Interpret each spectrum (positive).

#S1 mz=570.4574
89.0598:100 "C4H9O2+"
133.0860:67 "C6H13O3+"
177.1123:18 "C8H17O4+"
371.2285:16 "C16H35O9+"
What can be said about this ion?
C29H64NO9+; most likely C29H60O9 as [M+NH4]+. No structure assigned. Class: Organooxygen compounds. Estimated probability 0.96. Retention time: 7.2 min.
Chance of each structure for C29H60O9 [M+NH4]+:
- CCCCCCCCCCCC(C)OCCOCCOCCOCCOCCOCCOCCOCCO, p=26%
- CCCCCCCCCCCCCOCCOCCOCCOCCOCCOCCOCCOCCO, p=14%
- CCCCCCCCCCC(CC)OCCOCCOCCOCCOCCOCCOCCOCCO (in silico), p=4%
- CCCCCCC(CCCCCC)OCCOCCOCCOCCOCCOCCOCCOCCO (in silico), p=3%
- other, p=53%

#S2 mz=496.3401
184.0736:100 "C5H15NO4P+"
104.1071:71 "C5H14NO+"
86.0967:18 "C5H12N+"
496.3410:11 "C24H51NO7P+ precursor"
478.3270:11
125.0001:4 "C2H6O4P+"
60.0813:2
222.1412:2
Which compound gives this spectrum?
lysophosphatidylcholine; LPC 16:0; C24H50NO7P; [M+H]+. Retention time: 6.5 min.

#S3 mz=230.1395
230.1405:100 "C12H16N5+ precursor"
148.0870:26 "C8H10N3+ (C4H6N2 lost)"
189.1136:17 "C10H13N4+ (C2H3N lost)"
149.0712:5
213.1145:3 "C12H13N4+ (NH3 lost)"
172.0872:2 "C10H10N3+ (C2H6N2 lost)"
149.0819:2 "C7H9N4+ (C5H7N lost)"
58.0656:1 "C3H8N+"
107.0600:1 "C6H7N2+"
What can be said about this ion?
Composition C12H16N5+; not identified further. Class: Diazines. Estimated probability 1.00. Retention time: 11.8 min.

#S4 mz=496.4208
89.0599:100
133.0861:61
283.1752:45 "C12H27O7+"
177.1125:16
104.1072:6
239.1482:4
195.1229:3
403.2865:3
383.8971:3
Identity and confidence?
C26H58NO7+; most likely C26H54O7 as [M+NH4]+. No structure assigned. Class: Organooxygen compounds. Estimated probability 0.92. Retention time: 7.7 min.
Chance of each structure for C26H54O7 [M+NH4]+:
- 3,6,9,12,15,18-Hexaoxadotriacontan-1-ol, CCCCCCCCCCCCCCOCCOCCOCCOCCOCCOCCO, p=30%
- CCCCCCCCCCCCC(C)OCCOCCOCCOCCOCCOCCO (in silico), p=7%
- other, p=63%

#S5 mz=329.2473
329.2473:100 "C22H33O2+ precursor"
81.0699:16 "C6H9+"
119.0851:13 "C9H11+"
147.1170:9 "C11H15+"
93.0700:9 "C7H9+"
133.1012:9 "C10H13+"
161.1330:9 "C12H17+"
121.1015:8 "C9H13+"
135.1167:8 "C10H15+"
91.0540:6 "C7H7+"
131.0854:6 "C10H11+"
175.1479:6 "C13H19+"
173.1325:6 "C13H17+"
145.1012:6 "C11H13+"
Annotation?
Composition C22H33O2+; not identified further. Estimated probability 1.00. Retention time: 7.6 min.

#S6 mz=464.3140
292.2999:100 "C20H38N+"
310.3107:65 "C20H40NO+"
464.3128:31 "C23H47NO6P+ precursor"
446.3053:11 "C23H45NO5P+ (H2O lost)"
84.0811:9 "C5H10N+"
304.7579:8
81.0700:8 "C6H9+"
244.1662:8
241.8768:7
137.9493:7
338.3144:7
147.1101:6
57.0797:5
Annotation?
[M+H]+ of LPE O-18:2, C23H46NO6P. Estimated probability 0.91. Retention time: 6.4 min.

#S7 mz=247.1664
124.0870:100 "C6H10N3+"
237.8948:4
81.0697:3
121.1011:3
236.8967:3
165.1141:3
177.0581:2
92.9120:2
148.0875:2
72.9857:2
74.1076:2
94.9514:2
What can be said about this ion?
Composition C12H19N6+; not identified further. Estimated probability 0.92. Retention time: 8.3 min.

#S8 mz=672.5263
89.0599:100 "C4H9O2+"
133.0861:59 "C6H13O3+"
177.1128:17 "C8H17O4+"
459.2803:9 "C20H43O11+"
87.0443:6 "C4H7O2+"
283.1739:2
Annotation?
C34H74NO11+; most likely C34H70O11 as [M+NH4]+. No structure assigned. Class: Organooxygen compounds. Estimated probability 0.92. Retention time: 7.6 min.
Chance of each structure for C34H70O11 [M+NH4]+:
- CCCCCCCCCCCCCCOCCOCCOCCOCCOCCOCCOCCOCCOCCOCCO, p=28%
- CCCCCCCCCCCCC(C)OCCOCCOCCOCCOCCOCCOCCOCCOCCOCCO (in silico), p=5%
- other, p=67%

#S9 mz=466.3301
294.3161:100 "C20H40N+"
312.3256:48 "C20H42NO+"
448.3218:26
317.2444:10
84.0810:8 "C5H10N+"
295.3190:7
155.8352:6
105.8653:5
Identity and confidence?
C23H49NO6P+; most likely C23H48NO6P as [M+H]+. No structure assigned. Class: Glycerophospholipids. Estimated probability 0.95. Retention time: 7.0 min.
Chance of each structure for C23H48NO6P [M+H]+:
- CCCCCCCCC=CCCCCCCCCNCCOP(=O)(O)OCC(O)CO (in silico), p=9%
- other, p=91%

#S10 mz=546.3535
104.1071:100 "C5H14NO+"
487.2812:34 "C23H45NaO7P+ (C3H9N lost)"
146.9819:14 "C2H5NaO4P+"
86.0964:11 "C5H12N+"
89.0594:10
341.3099:8
546.3538:8 "C26H54NNaO7P+ precursor"
455.1252:6
73.0786:5
54.9774:4
Which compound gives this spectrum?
[M+Na]+ of LPC 18:0, C26H54NO7P; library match, given at the level the spectrum supports. The spectrum gives chain length, not branching or attachment site. Belongs to lysophosphatidylcholine. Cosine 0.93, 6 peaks. Retention time: 6.8 min.

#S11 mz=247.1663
124.0870:100 "C6H10N3+"
231.8900:4
241.8761:4
237.8930:4
200.9330:4
236.8965:4
118.9677:3
66.0256:3
56.9792:3
Identity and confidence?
Composition C12H19N6+; not identified further. Estimated probability 0.97. Retention time: 7.7 min.

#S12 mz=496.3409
184.0735:100 "C5H15NO4P+"
104.1071:71 "C5H14NO+"
155.0104:25 "C3H8O5P+"
98.9843:11 "H4O4P+"
86.0967:9 "C5H12N+"
496.3356:7 "C24H51NO7P+ precursor"
125.0007:6 "C2H6O4P+"
173.0218:5 "C3H10O6P+"
133.0855:5
164.8863:4
106.1086:4
60.0814:4
Best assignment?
Level 3: LPC 16:0 | C24H50NO7P | [M+H]+. Retention time: 7.0 min.

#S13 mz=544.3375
104.1071:100 "C5H14NO+"
485.2619:37
86.0966:23 "C5H12N+"
146.9820:19 "C2H5NaO4P+"
544.3359:14 "C26H52NNaO7P+ precursor"
339.2907:4 "C21H39O3+"
255.9814:3
54.0497:2
Best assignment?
Lipid LPC 18:1 (C26H52NO7P, [M+Na]+), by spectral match. Compound class: lysophosphatidylcholine. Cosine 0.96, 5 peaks. Retention time: 6.4 min.

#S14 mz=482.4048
89.0598:100
133.0860:49
283.1750:43 "C12H27O7+"
177.1122:17
107.0707:4 "C4H11O3+"
239.1479:2
Which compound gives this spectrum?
C25H56NO7+; most likely C25H52O7 as [M+NH4]+. No structure assigned. Class: Organooxygen compounds. Estimated probability 0.93. Retention time: 7.3 min.
Chance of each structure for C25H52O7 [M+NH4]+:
- CCCCCCCCCCCCCOCCOCCOCCOCCOCCOCCO, p=28%
- CCCCCCCCCCCC(C)OCCOCCOCCOCCOCCOCCO (in silico), p=6%
- other, p=66%

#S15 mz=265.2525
265.2529:100 "C18H33O+ precursor"
69.0703:56 "C5H9+"
95.0857:53 "C7H11+"
83.0858:53 "C6H11+"
97.1013:45 "C7H13+"
81.0701:45 "C6H9+"
247.2423:34 "C18H31+ (H2O lost)"
109.1015:32 "C8H13+"
135.1168:29 "C10H15+"
149.1329:25 "C11H17+"
121.1013:24 "C9H13+"
55.0547:23 "C4H7+"
67.0546:20 "C5H7+"
111.1171:19 "C8H15+"
What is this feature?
Lipid FA 18:1 (C18H34O2, [M+H-H2O]+), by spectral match. Compound class: fatty acid. Retention time: 6.8 min.

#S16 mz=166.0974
124.0871:100 "C6H10N3+ (C2H2O lost)"
166.0974:35 "C8H12N3O+ precursor"
115.9642:18
125.0820:13
83.0606:12 "C4H7N2+ (C4H5NO lost)"
125.0708:11 "C6H9N2O+ (C2H3N lost)"
148.0867:10 "C8H10N3+ (H2O lost)"
133.9747:9
116.9721:9
149.0710:7 "C8H9N2O+ (NH3 lost)"
123.0918:5 "C7H11N2+ (HNCO lost)"
125.0904:3
107.0601:2
Identity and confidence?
C8H12N3O+; most likely C8H11N3O as [M+H]+. No structure assigned. Class: Organonitrogen compounds. Estimated probability 0.94. Retention time: 11.8 min.
Chance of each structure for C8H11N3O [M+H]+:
- N-(4,6-dimethylpyrimidin-2-yl)acetamide, CC(=O)Nc1nc(C)cc(C)n1, p=5%
- N-(2,5-dimethylpyrimidin-4-yl)acetamide, CC(=O)Nc1nc(C)ncc1C (in silico), p=5%
- other, p=90%

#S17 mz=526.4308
89.0598:100
133.0860:67
327.2014:24 "C14H31O8+"
177.1123:16
87.0442:4
Annotation?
C27H60NO8+; most likely C27H56O8 as [M+NH4]+. No structure assigned. Class: Organooxygen compounds. Estimated probability 0.99. Retention time: 7.3 min.
Chance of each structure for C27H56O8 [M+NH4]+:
- CCCCCCCCCCCCCOCCOCCOCCOCCOCCOCCOCCO, p=19%
- CCCCCCCCCCCC(C)OCCOCCOCCOCCOCCOCCOCCO (in silico), p=10%
- other, p=71%

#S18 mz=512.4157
89.0599:100 "C4H9O2+"
133.0861:69 "C6H13O3+"
327.2027:27 "C14H31O8+"
177.1124:20 "C8H17O4+"
239.1492:5 "C10H23O6+"
134.0889:3
221.1392:2
87.0441:2
90.0632:2
Best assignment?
C26H58NO8+; most likely C26H54O8 as [M+NH4]+. No structure assigned. Class: Organooxygen compounds. Estimated probability 0.96. Retention time: 6.9 min.
Chance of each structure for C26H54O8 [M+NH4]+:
- Dodecylheptaglycol, CCCCCCCCCCCCOCCOCCOCCOCCOCCOCCOCCO, p=30%
- CCCCCCCCCCC(C)OCCOCCOCCOCCOCCOCCOCCO (in silico), p=5%
- other, p=65%

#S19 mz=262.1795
262.1802:100 "C16H24NO2+ precursor"
58.0656:28 "C3H8N+"
57.0704:9 "C4H9+"
189.0910:6 "C12H13O2+ (C4H11N lost)"
245.1548:3 "C16H21O2+ (NH3 lost)"
165.0909:1 "C10H13O2+ (C6H11N lost)"
138.1026:1
206.1181:1 "C12H16NO2+ (C4H8 lost)"
161.0966:1 "C11H13O+"
217.1580:1
179.1058:1
220.1715:1
205.1230:1
124.0869:1
What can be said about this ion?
Composition C16H24NO2+; not identified further. Estimated probability 1.00. Retention time: 11.8 min.

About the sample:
Instrument: Q Exactive
Study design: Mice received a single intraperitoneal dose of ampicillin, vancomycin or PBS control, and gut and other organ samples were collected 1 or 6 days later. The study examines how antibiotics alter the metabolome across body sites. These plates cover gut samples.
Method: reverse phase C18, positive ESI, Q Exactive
Run type: blank
Project: ABX 3D Mouse Plates 1-16
